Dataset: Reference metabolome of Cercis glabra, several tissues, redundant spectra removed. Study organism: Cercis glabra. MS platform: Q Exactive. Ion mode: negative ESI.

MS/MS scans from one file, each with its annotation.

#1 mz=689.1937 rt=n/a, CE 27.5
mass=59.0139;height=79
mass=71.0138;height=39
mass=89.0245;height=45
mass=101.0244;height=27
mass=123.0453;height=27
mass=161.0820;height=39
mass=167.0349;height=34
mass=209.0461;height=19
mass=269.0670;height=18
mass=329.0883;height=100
Best ion formula, uncertain: C29H37O19-. (p = 0.75).
Peaks:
  329.0883 C14H17O9-
  269.0670 C12H13O7-
  209.0461 C10H9O5-
  167.0349 C8H7O4-
  161.0820 C7H13O4-
  123.0453 C7H7O2-
  101.0244 C4H5O3-
  89.0245 C3H5O3-
  71.0138 C3H3O2-
  59.0139 C2H3O2-

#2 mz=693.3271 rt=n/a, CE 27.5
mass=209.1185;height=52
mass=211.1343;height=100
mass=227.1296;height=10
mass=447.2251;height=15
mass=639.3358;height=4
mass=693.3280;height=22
No annotation.

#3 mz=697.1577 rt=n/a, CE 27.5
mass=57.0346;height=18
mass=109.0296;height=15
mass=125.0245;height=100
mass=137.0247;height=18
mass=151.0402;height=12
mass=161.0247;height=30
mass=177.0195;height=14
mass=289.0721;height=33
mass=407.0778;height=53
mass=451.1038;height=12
Ion formula C37H29O14-; adduct and structure open. Likely class: Flavonoids. (p = 1.00).
Peaks:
  451.1038 C24H19O9-
  407.0778 C22H15O8-
  289.0721 C15H13O6-
  177.0195 C9H5O4-
  161.0247 C9H5O3-
  151.0402 C8H7O3-
  137.0247 C7H5O3-
  125.0245 C6H5O3-
  109.0296 C6H5O2-
  57.0346 C3H5O-

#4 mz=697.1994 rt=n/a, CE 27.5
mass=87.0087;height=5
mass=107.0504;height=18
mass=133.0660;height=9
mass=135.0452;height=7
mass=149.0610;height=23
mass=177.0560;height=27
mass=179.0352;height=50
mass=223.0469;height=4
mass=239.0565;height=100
Ion formula C31H37O18-; adduct and structure open. (p = 0.93).
Peaks:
  239.0565 C11H11O6-
  223.0469 C7H11O8-
  179.0352 C9H7O4-
  177.0560 C10H9O3-
  149.0610 C9H9O2-
  135.0452 C8H7O2-
  133.0660 C9H9O-
  107.0504 C7H7O-
  87.0087 C3H3O3-

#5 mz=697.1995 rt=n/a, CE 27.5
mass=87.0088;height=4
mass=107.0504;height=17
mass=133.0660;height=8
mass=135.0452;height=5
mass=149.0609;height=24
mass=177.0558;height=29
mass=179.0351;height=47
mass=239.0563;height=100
Ion formula C31H37O18-; adduct and structure open. (p = 0.93).
Peaks:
  239.0563 C11H11O6-
  179.0351 C9H7O4-
  177.0558 C10H9O3-
  149.0609 C9H9O2-
  135.0452 C8H7O2-
  133.0660 C9H9O-
  107.0504 C7H7O-
  87.0088 C3H3O3-
